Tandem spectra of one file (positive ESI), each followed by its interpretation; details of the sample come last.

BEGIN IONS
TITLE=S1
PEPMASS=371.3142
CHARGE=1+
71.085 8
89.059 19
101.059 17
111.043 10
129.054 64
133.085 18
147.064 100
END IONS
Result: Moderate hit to Di(2-ethylhexyl) adipate, CCCCC(CC)COC(=O)CCCCC(=O)OCC(CC)CCCC; C22H42O4 as [M+H]+. The formula is firmer than the structure. (Lipids and lipid-like molecules / Fatty Acyls). Eluted at 11.2 min.
Peak formulas, by exact mass: m/z 71.085 C5H11+; m/z 101.059 C5H9O2+; m/z 111.043 C6H7O2+; m/z 129.054 C6H9O3+; m/z 147.064 C6H11O4+

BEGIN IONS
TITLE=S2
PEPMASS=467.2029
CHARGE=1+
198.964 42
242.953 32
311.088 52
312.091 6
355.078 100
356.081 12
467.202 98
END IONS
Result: Not annotated. Eluted at 10.5 min.

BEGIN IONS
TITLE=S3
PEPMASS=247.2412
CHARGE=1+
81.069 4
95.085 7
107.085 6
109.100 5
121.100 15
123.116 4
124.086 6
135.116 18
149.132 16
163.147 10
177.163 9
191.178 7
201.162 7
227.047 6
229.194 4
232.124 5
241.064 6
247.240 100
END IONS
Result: Ion formula C18H31+; adduct and structure open. Eluted at 10.6 min.
Peak formulas, by exact mass: m/z 81.069 C6H9+ loss of C12H22; m/z 95.085 C7H11+ loss of C11H20; m/z 107.085 C8H11+ loss of C10H20; m/z 109.100 C8H13+ loss of C10H18; m/z 121.100 C9H13+ loss of C9H18; m/z 123.116 C9H15+ loss of C9H16; m/z 135.116 C10H15+ loss of C8H16; m/z 149.132 C11H17+ loss of C7H14; m/z 163.147 C12H19+ loss of C6H12; m/z 177.163 C13H21+ loss of C5H10; m/z 191.178 C14H23+ loss of C4H8; m/z 247.240 C18H31+ precursor

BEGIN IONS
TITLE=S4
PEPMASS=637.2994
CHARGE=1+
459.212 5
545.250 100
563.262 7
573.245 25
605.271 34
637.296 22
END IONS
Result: C37H41N4O6+; most likely C37H40N4O6 as [M+H]+. No structure assigned. Class: Tetrapyrroles and derivatives. Eluted at 11.1 min.
Possible structures for C37H40N4O6 [M+H]+ (probability): 0.26 C=Cc1c(C)c2cc3nc(c(CC(=O)OC)c4nc(cc5[nH]c(cc1[nH]2)c(C)c5CC)C(C)=C4C(=O)OC)C(=CCC(=O)OC)C3C; 0.03 C=Cc1c(C)c2cc3nc(c(CCC(=O)OC)c4nc(cc5[nH]c(cc1[nH]2)c(C)c5CC)C(C)=C4C(=O)OC)C(CCC(=O)O)=C3C; 0.71 not listed
Peak formulas, by exact mass: m/z 545.250 C34H33N4O3+ loss of C3H8O3; m/z 563.262 C34H35N4O4+ loss of C3H6O2; m/z 573.245 C35H33N4O4+ loss of C2H8O2; m/z 605.271 C36H37N4O5+ loss of CH4O; m/z 637.296 C37H41N4O6+ precursor

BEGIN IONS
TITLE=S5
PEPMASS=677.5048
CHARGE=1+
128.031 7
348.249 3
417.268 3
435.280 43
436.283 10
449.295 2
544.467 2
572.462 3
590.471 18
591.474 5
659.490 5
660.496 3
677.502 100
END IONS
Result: C37H70N2NaO7+; most likely C37H70N2O7 as [M+Na]+. No structure assigned. Class: Carboxylic acids and derivatives. Eluted at 12.7 min.
Possible structures for C37H70N2O7 [M+Na]+ (probability): 0.48 CC(C)CCCCCCCCCCCC(=O)OC(CCCCCCCCCCCC(C)C)CC(=O)NCC(=O)NC(CO)C(=O)O; 0.07 NAGlySer 15:0/17:0, CCCCCCCCCCCCCCC(=O)OC(CCCCCCCC)CCCCCCCC(=O)NCC(=O)NC(CO)C(=O)O; 0.05 CCCC(C)CCCCCCCCCC(CC(=O)NCC(=O)NC(CO)C(=O)O)OC(=O)CCCCCCCCCCCC(C)C; 0.40 not listed
Peak formulas, by exact mass: m/z 128.031 C3H7NNaO3+; m/z 348.249 C19H35NNaO3+; m/z 417.268 C22H38N2NaO4+; m/z 435.280 C22H40N2NaO5+; m/z 449.295 C23H42N2NaO5+; m/z 590.471 C34H65NNaO5+ loss of C3H5NO2; m/z 677.502 C37H70N2NaO7+ precursor

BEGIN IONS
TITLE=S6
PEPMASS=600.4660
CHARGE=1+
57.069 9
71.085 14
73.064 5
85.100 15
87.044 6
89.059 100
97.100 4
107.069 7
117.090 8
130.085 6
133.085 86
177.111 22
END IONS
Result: Ion formula C30H66NO10+; adduct and structure open. Class: Organooxygen compounds. Eluted at 11.0 min.
Peak formulas, by exact mass: m/z 57.069 C4H9+; m/z 71.085 C5H11+; m/z 73.064 C4H9O+; m/z 85.100 C6H13+; m/z 87.044 C4H7O2+; m/z 89.059 C4H9O2+; m/z 97.100 C7H13+; m/z 107.069 C4H11O3+; m/z 117.090 C6H13O2+; m/z 133.085 C6H13O3+; m/z 177.111 C8H17O4+

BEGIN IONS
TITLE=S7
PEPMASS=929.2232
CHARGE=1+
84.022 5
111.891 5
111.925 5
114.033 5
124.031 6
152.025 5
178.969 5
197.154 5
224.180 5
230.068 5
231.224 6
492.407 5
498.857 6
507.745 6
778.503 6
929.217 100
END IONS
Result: Unknown. Eluted at 13.1 min.

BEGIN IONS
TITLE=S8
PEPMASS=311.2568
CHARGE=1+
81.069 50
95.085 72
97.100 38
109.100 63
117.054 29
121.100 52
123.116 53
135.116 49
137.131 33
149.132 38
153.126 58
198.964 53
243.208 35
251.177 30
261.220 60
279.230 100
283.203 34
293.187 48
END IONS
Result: Ion formula C19H35O3+; adduct and structure open. Eluted at 10.5 min.
Peak formulas, by exact mass: m/z 81.069 C6H9+; m/z 95.085 C7H11+; m/z 97.100 C7H13+; m/z 109.100 C8H13+; m/z 117.054 C5H9O3+ loss of C14H26; m/z 121.100 C9H13+ loss of C10H22O3; m/z 123.116 C9H15+ loss of C10H20O3; m/z 135.116 C10H15+ loss of C9H20O3; m/z 137.131 C10H17+ loss of C9H18O3; m/z 149.132 C11H17+ loss of C8H18O3; m/z 153.126 C10H17O+ loss of C9H18O2; m/z 243.208 C18H27+ loss of CH8O3; m/z 261.220 C18H29O+ loss of CH6O2; m/z 279.230 C18H31O2+ loss of CH4O

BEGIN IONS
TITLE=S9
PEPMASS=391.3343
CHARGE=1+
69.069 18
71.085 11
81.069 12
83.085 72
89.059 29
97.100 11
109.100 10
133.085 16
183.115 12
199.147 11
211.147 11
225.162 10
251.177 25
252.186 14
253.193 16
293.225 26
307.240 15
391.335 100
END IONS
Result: Ion formula C29H43+; adduct and structure open. Class: Steroids and steroid derivatives. Eluted at 11.8 min.
Possible structures for C29H46O2 [M+H-2H2O]+ (probability): 0.10 CCC(C=CC(C)C1CC=C2C3=C(CCC21C)C1(C)CCC(O)CC1(O)CC3)C(C)C; 0.90 not listed
Peak formulas, by exact mass: m/z 69.069 C5H9+; m/z 71.085 C5H11+; m/z 81.069 C6H9+; m/z 83.085 C6H11+; m/z 97.100 C7H13+; m/z 109.100 C8H13+; m/z 183.115 C14H15+; m/z 199.147 C15H19+ loss of C14H24; m/z 211.147 C16H19+ loss of C13H24; m/z 225.162 C17H21+ loss of C12H22; m/z 251.177 C19H23+ loss of C10H20; m/z 252.186 C19H24+•; m/z 253.193 C19H25+ loss of C10H18; m/z 293.225 C22H29+ loss of C7H14; m/z 307.240 C23H31+ loss of C6H12; m/z 391.335 C29H43+ precursor

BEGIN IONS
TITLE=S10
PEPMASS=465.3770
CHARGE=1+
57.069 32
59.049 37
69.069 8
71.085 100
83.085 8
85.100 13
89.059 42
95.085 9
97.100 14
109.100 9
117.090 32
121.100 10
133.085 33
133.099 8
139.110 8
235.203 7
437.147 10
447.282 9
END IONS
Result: C25H53O7+; most likely C25H52O7 as [M+H]+. No structure assigned. Class: Organooxygen compounds. Eluted at 10.3 min.
Possible structures for C25H52O7 [M+H]+ (probability): 0.19 CCCCCCCCCCCCCOCCOCCOCCOCCOCCOCCO; 0.04 CCCCCCCCCCCCOCC(C)OCCOCCOCCOCCOCCO (in silico); 0.77 not listed
Peak formulas, by exact mass: m/z 57.069 C4H9+; m/z 59.049 C3H7O+; m/z 69.069 C5H9+; m/z 71.085 C5H11+; m/z 83.085 C6H11+; m/z 85.100 C6H13+; m/z 95.085 C7H11+; m/z 97.100 C7H13+; m/z 109.100 C8H13+; m/z 117.090 C6H13O2+; m/z 121.100 C9H13+; m/z 139.110 C9H15O+; m/z 235.203 C16H27O+

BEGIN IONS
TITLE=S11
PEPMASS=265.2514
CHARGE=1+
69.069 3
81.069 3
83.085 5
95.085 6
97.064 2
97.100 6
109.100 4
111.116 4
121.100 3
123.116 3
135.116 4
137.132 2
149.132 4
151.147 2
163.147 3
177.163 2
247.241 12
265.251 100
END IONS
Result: Ion formula C18H33O+; adduct and structure open. Class: Fatty Acyls. Eluted at 10.6 min.
Peak formulas, by exact mass: m/z 69.069 C5H9+ loss of C13H24O; m/z 81.069 C6H9+ loss of C12H24O; m/z 83.085 C6H11+ loss of C12H22O; m/z 95.085 C7H11+ loss of C11H22O; m/z 97.064 C6H9O+ loss of C12H24; m/z 97.100 C7H13+ loss of C11H20O; m/z 109.100 C8H13+ loss of C10H20O; m/z 111.116 C8H15+ loss of C10H18O; m/z 121.100 C9H13+ loss of C9H20O; m/z 123.116 C9H15+ loss of C9H18O; m/z 135.116 C10H15+ loss of C8H18O; m/z 137.132 C10H17+ loss of C8H16O; m/z 149.132 C11H17+ loss of C7H16O; m/z 151.147 C11H19+ loss of C7H14O; m/z 163.147 C12H19+ loss of C6H14O; m/z 177.163 C13H21+ loss of C5H12O; m/z 247.241 C18H31+ loss of H2O; m/z 265.251 C18H33O+ precursor

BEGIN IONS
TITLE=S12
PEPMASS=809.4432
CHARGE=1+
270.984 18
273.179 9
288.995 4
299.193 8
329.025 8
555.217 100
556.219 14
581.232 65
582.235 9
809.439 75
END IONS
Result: Unknown. Eluted at 12.5 min.

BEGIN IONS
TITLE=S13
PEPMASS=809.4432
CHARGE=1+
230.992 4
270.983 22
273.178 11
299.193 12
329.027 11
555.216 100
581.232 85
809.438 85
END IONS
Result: Unknown. Eluted at 12.9 min.

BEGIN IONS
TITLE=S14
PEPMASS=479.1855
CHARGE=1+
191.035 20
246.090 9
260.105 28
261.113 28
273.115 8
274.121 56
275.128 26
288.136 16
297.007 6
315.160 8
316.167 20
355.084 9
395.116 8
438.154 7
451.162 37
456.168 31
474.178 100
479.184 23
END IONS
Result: Not annotated. Eluted at 11.3 min.

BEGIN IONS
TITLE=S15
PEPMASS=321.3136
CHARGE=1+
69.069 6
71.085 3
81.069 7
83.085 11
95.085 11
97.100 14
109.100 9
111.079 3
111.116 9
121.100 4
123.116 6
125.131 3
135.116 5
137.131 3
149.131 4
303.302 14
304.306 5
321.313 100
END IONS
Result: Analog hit: FA 18:1 | [M+H-H2O]+ | delta +56.0626 | +C4H8. Ion formula C22H41O+. Likely change: C4H8 more (longer chain). Treat the relationship as a lead only. Eluted at 11.5 min.
Peak formulas, by exact mass: m/z 69.069 C5H9+; m/z 71.085 C5H11+; m/z 81.069 C6H9+; m/z 83.085 C6H11+; m/z 95.085 C7H11+; m/z 97.100 C7H13+; m/z 109.100 C8H13+; m/z 111.079 C7H11O+; m/z 111.116 C8H15+; m/z 121.100 C9H13+; m/z 123.116 C9H15+ loss of C13H26O; m/z 125.131 C9H17+ loss of C13H24O; m/z 135.116 C10H15+ loss of C12H26O; m/z 137.131 C10H17+ loss of C12H24O; m/z 149.131 C11H17+ loss of C11H24O; m/z 303.302 C22H39+ loss of H2O; m/z 321.313 C22H41O+ precursor

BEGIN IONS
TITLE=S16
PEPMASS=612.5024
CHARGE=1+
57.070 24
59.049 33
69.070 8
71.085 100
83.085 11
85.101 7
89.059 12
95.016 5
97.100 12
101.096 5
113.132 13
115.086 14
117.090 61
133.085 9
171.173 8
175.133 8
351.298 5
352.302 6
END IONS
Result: C32H70NO9+; most likely C32H66O9 as [M+NH4]+. No structure assigned. Class: Organooxygen compounds. Eluted at 10.9 min.
Possible structures for C32H66O9 [M+NH4]+ (probability): 0.11 CCCCCCCCOCC(C)OCC(C)OCC(C)OCC(C)OCC(C)OCC(C)OCC(C)OCC(C)O (in silico); 0.05 CCCCC(CC)COCC(C)OCC(C)OCC(C)OCC(C)OCC(C)OCC(C)OCC(C)OCC(C)O (in silico); 0.84 not listed
Peak formulas, by exact mass: m/z 57.070 C4H9+; m/z 59.049 C3H7O+; m/z 69.070 C5H9+; m/z 71.085 C5H11+; m/z 83.085 C6H11+; m/z 85.101 C6H13+; m/z 97.100 C7H13+; m/z 101.096 C6H13O+; m/z 113.132 C8H17+; m/z 117.090 C6H13O2+; m/z 171.173 C11H23O+; m/z 175.133 C9H19O3+

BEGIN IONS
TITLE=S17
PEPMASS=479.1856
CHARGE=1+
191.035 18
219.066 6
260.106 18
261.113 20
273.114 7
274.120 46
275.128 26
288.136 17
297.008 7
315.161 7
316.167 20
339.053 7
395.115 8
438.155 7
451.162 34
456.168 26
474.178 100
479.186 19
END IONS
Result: No annotation. Eluted at 11.2 min.

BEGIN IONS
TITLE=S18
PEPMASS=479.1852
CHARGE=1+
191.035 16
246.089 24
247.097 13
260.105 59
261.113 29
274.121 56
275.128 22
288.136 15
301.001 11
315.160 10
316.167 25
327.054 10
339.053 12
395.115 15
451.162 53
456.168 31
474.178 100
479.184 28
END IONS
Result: Unassigned. Eluted at 11.5 min.

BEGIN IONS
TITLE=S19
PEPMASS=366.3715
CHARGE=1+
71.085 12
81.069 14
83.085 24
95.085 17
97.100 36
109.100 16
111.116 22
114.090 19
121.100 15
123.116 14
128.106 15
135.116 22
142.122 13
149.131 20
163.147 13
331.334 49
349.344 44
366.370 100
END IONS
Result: C24H48NO+; most likely C24H47NO as [M+H]+. No structure assigned. Class: Fatty Acyls. Eluted at 12.2 min.
Peak formulas, by exact mass: m/z 71.085 C5H11+; m/z 81.069 C6H9+; m/z 83.085 C6H11+; m/z 95.085 C7H11+; m/z 97.100 C7H13+; m/z 109.100 C8H13+; m/z 111.116 C8H15+; m/z 114.090 C6H12NO+; m/z 121.100 C9H13+; m/z 123.116 C9H15+; m/z 128.106 C7H14NO+; m/z 135.116 C10H15+; m/z 142.122 C8H16NO+; m/z 149.131 C11H17+; m/z 163.147 C12H19+; m/z 331.334 C24H43+ loss of H2O + NH3; m/z 349.344 C24H45O+ loss of NH3; m/z 366.370 C24H48NO+ precursor

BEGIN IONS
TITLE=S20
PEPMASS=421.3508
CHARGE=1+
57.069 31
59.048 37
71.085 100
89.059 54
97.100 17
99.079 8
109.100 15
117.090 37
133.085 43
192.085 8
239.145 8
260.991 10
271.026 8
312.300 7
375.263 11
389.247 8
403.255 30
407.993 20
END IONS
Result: C23H49O6+; most likely C23H48O6 as [M+H]+. No structure assigned. Class: Organooxygen compounds. Eluted at 10.4 min.
Possible structures for C23H48O6 [M+H]+ (probability): 0.08 CCCCCCCCOCC(C)OCC(C)OCC(C)OCC(C)OCC(C)O (in silico); 0.06 CCCCCCCCOC(C)COC(C)COC(C)COC(C)COC(C)CO; 0.06 CCCCC(CC)COCC(C)OCC(C)OCC(C)OCC(C)OCC(C)O (in silico); 0.03 CCCCC(CC)COC(C)COC(C)COC(C)COC(C)COC(C)CO; 0.77 not listed
Peak formulas, by exact mass: m/z 57.069 C4H9+; m/z 59.048 C3H7O+; m/z 71.085 C5H11+; m/z 97.100 C7H13+; m/z 99.079 C6H11O+; m/z 109.100 C8H13+; m/z 117.090 C6H13O2+

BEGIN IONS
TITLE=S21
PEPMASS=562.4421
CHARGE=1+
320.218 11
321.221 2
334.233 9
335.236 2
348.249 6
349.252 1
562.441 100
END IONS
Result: C32H61NNaO5+; most likely C32H61NO5 as [M+Na]+. No structure assigned. Class: Carboxylic acids and derivatives. Eluted at 12.8 min.
Possible structures for C32H61NO5 [M+Na]+ (probability): 0.14 2-(8-tetradecanoyloxyhexadecanoylamino)acetic acid, CCCCCCCCCCCCCC(=O)OC(CCCCCCCC)CCCCCCC(=O)NCC(=O)O; 0.07 CC(C)CCCCCCCCCCC(=O)OC(CCCCCCCCCCC(C)C)CC(=O)NCC(=O)O; 0.06 CCCCCCCCCCCCCC(=O)OC(CCCCCCCCCCCCC)CC(=O)NCC(=O)O (in silico); 0.73 not listed
Peak formulas, by exact mass: m/z 320.218 C17H31NNaO3+; m/z 334.233 C18H33NNaO3+; m/z 348.249 C19H35NNaO3+; m/z 562.441 C32H61NNaO5+ precursor

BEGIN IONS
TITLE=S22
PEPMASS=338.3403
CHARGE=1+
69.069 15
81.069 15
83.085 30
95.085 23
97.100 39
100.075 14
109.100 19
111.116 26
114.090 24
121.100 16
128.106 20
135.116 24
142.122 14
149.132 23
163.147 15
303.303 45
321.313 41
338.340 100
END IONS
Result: FA 22:1 amide, C22H43NO, [M+H]+ (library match). The chain is known only by its carbons and double bonds. (fatty acid amide). Eluted at 11.5 min.
Peak formulas, by exact mass: m/z 81.069 C6H9+; m/z 83.085 C6H11+; m/z 95.085 C7H11+; m/z 97.100 C7H13+; m/z 100.075 C5H10NO+; m/z 109.100 C8H13+; m/z 111.116 C8H15+; m/z 114.090 C6H12NO+; m/z 121.100 C9H13+; m/z 128.106 C7H14NO+; m/z 135.116 C10H15+; m/z 142.122 C8H16NO+ loss of C14H28; m/z 149.132 C11H17+ loss of C11H27NO; m/z 163.147 C12H19+ loss of C10H25NO; m/z 303.303 C22H39+ loss of H2O + NH3; m/z 321.313 C22H41O+ loss of NH3; m/z 338.340 C22H44NO+ precursor

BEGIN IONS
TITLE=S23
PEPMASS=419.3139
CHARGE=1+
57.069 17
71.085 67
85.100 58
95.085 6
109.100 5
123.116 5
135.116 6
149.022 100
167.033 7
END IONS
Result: Ion formula C26H43O4+; adduct and structure open. Class: Benzene and substituted derivatives. Eluted at 11.5 min.
Peak formulas, by exact mass: m/z 57.069 C4H9+; m/z 71.085 C5H11+; m/z 85.100 C6H13+; m/z 95.085 C7H11+; m/z 109.100 C8H13+; m/z 123.116 C9H15+; m/z 135.116 C10H15+; m/z 149.022 C8H5O3+; m/z 167.033 C8H7O4+

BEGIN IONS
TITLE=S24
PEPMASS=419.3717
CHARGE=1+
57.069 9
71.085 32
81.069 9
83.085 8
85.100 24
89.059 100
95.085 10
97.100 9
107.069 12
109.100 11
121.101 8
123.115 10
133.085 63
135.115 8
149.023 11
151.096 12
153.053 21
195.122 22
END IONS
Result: C24H51O5+; most likely C24H50O5 as [M+H]+. No structure assigned. Class: Organooxygen compounds. Eluted at 11.2 min.
Possible structures for C24H50O5 [M+H]+ (probability): 0.49 2-[2-[2-(2-hexadecoxyethoxy)ethoxy]ethoxy]ethanol, CCCCCCCCCCCCCCCCOCCOCCOCCOCCO; 0.51 not listed
Peak formulas, by exact mass: m/z 57.069 C4H9+; m/z 71.085 C5H11+; m/z 81.069 C6H9+; m/z 83.085 C6H11+; m/z 85.100 C6H13+; m/z 95.085 C7H11+; m/z 97.100 C7H13+; m/z 107.069 C4H11O3+; m/z 109.100 C8H13+; m/z 121.101 C9H13+; m/z 123.115 C9H15+; m/z 135.115 C10H15+; m/z 151.096 C6H15O4+; m/z 195.122 C8H19O5+

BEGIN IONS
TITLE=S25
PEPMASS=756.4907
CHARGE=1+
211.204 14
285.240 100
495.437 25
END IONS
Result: Head-group and chain ions give sulfoquinovosyldiacylglycerol: SQDG 14:0_14:0, C37H70O12S, [M+NH4]+. Branching and the place of the chain on the backbone are not determined. Eluted at 12.5 min.
Peak formulas, by exact mass: m/z 211.204 C14H27O+; m/z 285.240 C17H33O3+; m/z 495.437 C31H59O4+

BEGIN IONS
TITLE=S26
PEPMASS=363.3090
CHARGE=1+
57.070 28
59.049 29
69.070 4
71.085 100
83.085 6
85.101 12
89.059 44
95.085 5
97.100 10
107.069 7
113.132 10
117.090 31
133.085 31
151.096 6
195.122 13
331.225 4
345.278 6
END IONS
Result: C20H43O5+; most likely C20H42O5 as [M+H]+. No structure assigned. Class: Organooxygen compounds. Eluted at 10.1 min.
Possible structures for C20H42O5 [M+H]+ (probability): 0.17 CCCCC(CC)COCC(C)OCC(C)OCC(C)OCC(C)O; 0.14 CCCCCCCCOCC(C)OCC(C)OCC(C)OCC(C)O; 0.07 3,6,9,12-Tetraoxatetracosan-1-ol, CCCCCCCCCCCCOCCOCCOCCOCCO; 0.04 2-[2-[2-(2-octoxypropoxy)propoxy]propoxy]propan-1-ol, CCCCCCCCOC(C)COC(C)COC(C)COC(C)CO; 0.03 CCCCC(CC)COC(C)COC(C)COC(C)COC(C)CO; 0.55 not listed
Peak formulas, by exact mass: m/z 57.070 C4H9+; m/z 59.049 C3H7O+; m/z 69.070 C5H9+; m/z 71.085 C5H11+; m/z 83.085 C6H11+; m/z 85.101 C6H13+; m/z 95.085 C7H11+; m/z 97.100 C7H13+; m/z 107.069 C4H11O3+; m/z 113.132 C8H17+; m/z 117.090 C6H13O2+; m/z 151.096 C6H15O4+; m/z 195.122 C8H19O5+ loss of C12H24

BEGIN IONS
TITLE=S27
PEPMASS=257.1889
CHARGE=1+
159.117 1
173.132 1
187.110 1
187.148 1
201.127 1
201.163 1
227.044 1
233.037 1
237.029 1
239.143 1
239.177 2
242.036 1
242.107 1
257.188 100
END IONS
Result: Ion formula C18H25O+; adduct and structure open. Eluted at 10.5 min.
Possible structures (probability): 0.22 Nandrolone, CC12CCC3C4CCC(=O)C=C4CCC3C1CCC2O as [M+H-H2O]+; 0.03 CC(=O)C=Cc1c(C)c(C)c2c(c1C)CC(C)(C)C2 as [M+H]+; 0.75 not listed
Peak formulas, by exact mass: m/z 159.117 C12H15+ loss of C6H10O; m/z 173.132 C13H17+ loss of C5H8O; m/z 187.110 C13H15O+ loss of C5H10; m/z 187.148 C14H19+ loss of C4H6O; m/z 201.163 C15H21+ loss of C3H4O; m/z 239.177 C18H23+ loss of H2O; m/z 257.188 C18H25O+ precursor

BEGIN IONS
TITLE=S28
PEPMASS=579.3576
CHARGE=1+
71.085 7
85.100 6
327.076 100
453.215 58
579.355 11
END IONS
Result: C36H52O4P+; most likely C36H51O4P as [M+H]+. No structure assigned. Class: Organic phosphoric acids and derivatives. Eluted at 12.6 min.
Possible structures for C36H51O4P [M+H]+ (probability): 0.05 bis(4-nonylphenyl) phenyl phosphate, CCCCCCCCCc1ccc(OP(=O)(Oc2ccccc2)Oc2ccc(CCCCCCCCC)cc2)cc1; 0.05 bis(2-nonylphenyl) phenyl phosphate, CCCCCCCCCc1ccccc1OP(=O)(Oc1ccccc1)Oc1ccccc1CCCCCCCCC; 0.90 not listed
Peak formulas, by exact mass: m/z 71.085 C5H11+; m/z 85.100 C6H13+; m/z 327.076 C18H16O4P+; m/z 453.215 C27H34O4P+ loss of C9H18; m/z 579.355 C36H52O4P+ precursor

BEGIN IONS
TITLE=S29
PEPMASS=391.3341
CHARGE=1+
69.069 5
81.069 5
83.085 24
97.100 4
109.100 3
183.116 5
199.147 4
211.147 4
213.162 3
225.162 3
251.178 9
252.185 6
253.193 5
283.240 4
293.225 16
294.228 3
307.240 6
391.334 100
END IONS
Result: Ion formula C29H43+; adduct and structure open. Class: Steroids and steroid derivatives. Eluted at 10.4 min.
Possible structures for C29H46O2 [M+H-2H2O]+ (probability): 0.10 CCC(C=CC(C)C1CC=C2C3=C(CCC21C)C1(C)CCC(O)CC1(O)CC3)C(C)C; 0.90 not listed
Peak formulas, by exact mass: m/z 69.069 C5H9+; m/z 81.069 C6H9+; m/z 83.085 C6H11+; m/z 97.100 C7H13+; m/z 109.100 C8H13+; m/z 183.116 C14H15+; m/z 199.147 C15H19+ loss of C14H24; m/z 211.147 C16H19+ loss of C13H24; m/z 213.162 C16H21+ loss of C13H22; m/z 225.162 C17H21+ loss of C12H22; m/z 251.178 C19H23+ loss of C10H20; m/z 252.185 C19H24+•; m/z 253.193 C19H25+ loss of C10H18; m/z 283.240 C21H31+ loss of C8H12; m/z 293.225 C22H29+ loss of C7H14; m/z 307.240 C23H31+ loss of C6H12; m/z 391.334 C29H43+ precursor

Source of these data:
Source given for the study: environmental samples
Instrument: LTQ Orbitrap Elite
Sample: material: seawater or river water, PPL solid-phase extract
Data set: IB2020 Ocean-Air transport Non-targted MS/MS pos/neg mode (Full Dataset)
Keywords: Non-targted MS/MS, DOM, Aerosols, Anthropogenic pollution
